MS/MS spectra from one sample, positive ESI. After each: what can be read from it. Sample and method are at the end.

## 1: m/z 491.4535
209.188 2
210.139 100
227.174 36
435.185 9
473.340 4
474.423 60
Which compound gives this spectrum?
C31H59N2O2+ fits the precursor and fragments; [M+H]+ of C31H58N2O2. Structure not assigned. tR 1402 s.
Fragment ions: 227.174: C12H23N2O2+ | 474.423: C31H56NO2+ (NH3 lost)

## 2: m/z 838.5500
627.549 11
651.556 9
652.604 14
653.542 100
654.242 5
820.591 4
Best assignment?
[M+H]+ of PS 40:5, C46H80NO10P (rule-based lipid annotation). tR 1594 s.

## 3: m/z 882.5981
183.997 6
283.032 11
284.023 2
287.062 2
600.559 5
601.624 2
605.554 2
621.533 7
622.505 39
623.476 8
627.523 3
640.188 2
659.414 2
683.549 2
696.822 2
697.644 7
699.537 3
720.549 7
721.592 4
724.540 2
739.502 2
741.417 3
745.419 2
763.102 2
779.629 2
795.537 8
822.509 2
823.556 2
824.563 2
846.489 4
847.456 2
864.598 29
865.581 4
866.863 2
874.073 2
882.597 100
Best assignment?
The ion is C45H89NO13P+. This ion alone may not settle the call. (p = 0.93). tR 1925 s.
Fragment ions: 601.624: C42H81O+ | 622.505: C37H68NO6+ | 623.476: C33H67O10+ | 627.523: C37H71O7+ | 659.414: C31H64O12P+ | 720.549: C39H79NO8P+ | 724.540: C38H79NO9P+ | 739.502: C38H76O11P+ | 795.537: C41H80O12P+ (C4H9NO lost) | 824.563: C42H83NO12P+ (C3H6O lost) | 864.598: C45H87NO12P+ (H2O lost) | 865.581: C45H86O13P+ (NH3 lost) | 882.597: precursor

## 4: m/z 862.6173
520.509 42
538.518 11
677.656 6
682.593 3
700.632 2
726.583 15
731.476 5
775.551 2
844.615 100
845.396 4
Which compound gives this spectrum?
C46H88NO13+; most likely C46H87NO13 as [M+H]+. No structure assigned. Class: Sphingolipids. (p = 0.94). tR 2007 s.
Fragment ions: 520.509: C34H66NO2+ | 538.518: C34H68NO3+ | 726.583: C42H80NO8+ | 844.615: C46H86NO12+ (H2O lost)

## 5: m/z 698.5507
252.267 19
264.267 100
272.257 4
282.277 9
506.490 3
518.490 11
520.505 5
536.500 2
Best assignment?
Head-group and chain ions give hexosylceramide: HexCer 18:1;O2/16:1, C40H75NO8, [M+H]+. Double-bond positions are not determined. tR 2239 s.
Fragment ions: 252.267: C17H34N+ | 264.267: C18H34N+ | 282.277: C18H36NO+ | 518.490: C34H64NO2+ | 520.505: C34H66NO2+

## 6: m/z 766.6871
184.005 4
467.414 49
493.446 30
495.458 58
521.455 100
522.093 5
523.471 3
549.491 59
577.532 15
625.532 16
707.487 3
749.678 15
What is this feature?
The ion is C47H92NO6+. Class: Glycerolipids. (p = 1.00). tR 3861 s.
Fragment ions: 521.455: C33H61O4+ | 549.491: C35H65O4+ | 625.532: C38H73O6+

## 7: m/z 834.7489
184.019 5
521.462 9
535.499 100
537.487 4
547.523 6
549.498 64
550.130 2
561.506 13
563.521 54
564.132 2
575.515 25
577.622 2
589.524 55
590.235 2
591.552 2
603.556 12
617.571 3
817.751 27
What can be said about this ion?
The ion is C52H100NO6+. (p = 0.99). tR 3997 s.
Fragment ions: 537.487: C34H65O4+ | 561.506: C33H69O6+ | 603.556: C36H75O6+

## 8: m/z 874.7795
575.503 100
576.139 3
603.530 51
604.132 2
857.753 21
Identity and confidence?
[M+NH4]+ of TG 52:3, C55H100O6 (rule-based lipid annotation). tR 4042 s.
Fragment ions: 575.503: C37H67O4+ | 603.530: C39H71O4+ | 857.753: C55H101O6+ (NH3 lost)

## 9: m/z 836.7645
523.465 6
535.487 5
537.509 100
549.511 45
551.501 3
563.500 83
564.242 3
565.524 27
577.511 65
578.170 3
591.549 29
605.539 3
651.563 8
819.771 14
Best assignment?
The ion is C52H102NO6+. (p = 1.00). tR 4086 s.
Fragment ions: 523.465: C33H63O4+ | 563.500: C36H67O4+ | 577.511: C37H69O4+

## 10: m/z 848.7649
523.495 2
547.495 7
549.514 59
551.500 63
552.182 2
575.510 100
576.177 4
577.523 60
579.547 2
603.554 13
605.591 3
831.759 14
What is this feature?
The ion is C53H102NO6+. Class: Glycerolipids. (p = 1.00). tR 4095 s.
Fragment ions: 547.495: C32H67O6+ | 551.500: C35H67O4+ | 577.523: C37H69O4+ | 603.554: C36H75O6+

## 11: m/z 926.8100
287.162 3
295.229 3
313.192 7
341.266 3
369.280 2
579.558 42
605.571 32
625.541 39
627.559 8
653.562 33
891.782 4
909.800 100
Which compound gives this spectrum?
The ion is C59H108NO6+. Class: Glycerolipids. (p = 0.94). tR 4153 s.
Fragment ions: 313.192: C24H25+ | 625.541: C38H73O6+ | 627.559: C38H75O6+ | 653.562: C40H77O6+

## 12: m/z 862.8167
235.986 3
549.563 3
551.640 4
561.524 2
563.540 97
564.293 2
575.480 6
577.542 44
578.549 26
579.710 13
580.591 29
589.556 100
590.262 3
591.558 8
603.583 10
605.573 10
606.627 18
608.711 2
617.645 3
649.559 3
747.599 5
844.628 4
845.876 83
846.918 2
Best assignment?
The ion is C55H108NO5+. (p = 0.93). tR 4248 s.
Fragment ions: 563.540: C37H71O3+ | 578.549: C37H72NO3+ | 589.556: C39H73O3+

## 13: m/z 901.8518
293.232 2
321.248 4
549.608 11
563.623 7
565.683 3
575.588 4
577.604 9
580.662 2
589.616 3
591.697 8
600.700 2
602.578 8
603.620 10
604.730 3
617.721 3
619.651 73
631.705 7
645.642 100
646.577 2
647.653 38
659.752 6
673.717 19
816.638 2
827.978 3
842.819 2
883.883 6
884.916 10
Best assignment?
No annotation. tR 4412 s.

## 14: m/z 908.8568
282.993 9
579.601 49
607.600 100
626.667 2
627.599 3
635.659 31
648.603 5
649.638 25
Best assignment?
The ion is C57H114NO6+. (p = 0.96). tR 4490 s.
Fragment ions: 579.601: C39H79O2+ | 607.600: C40H79O3+

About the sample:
Organism: Homo sapiens
MS platform: LTQ Orbitrap Velos
Preparation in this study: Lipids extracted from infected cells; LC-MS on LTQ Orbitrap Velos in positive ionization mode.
Sample metadata: time: 60 h post-infection; method: lipidomics, positive ionization, LTQ Orbitrap Velos; strain: 2B4; treatment: icSARS-CoV infection; dose: MOI 5; material: cells
Project: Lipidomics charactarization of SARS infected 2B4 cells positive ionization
Keywords: proteomics
Repository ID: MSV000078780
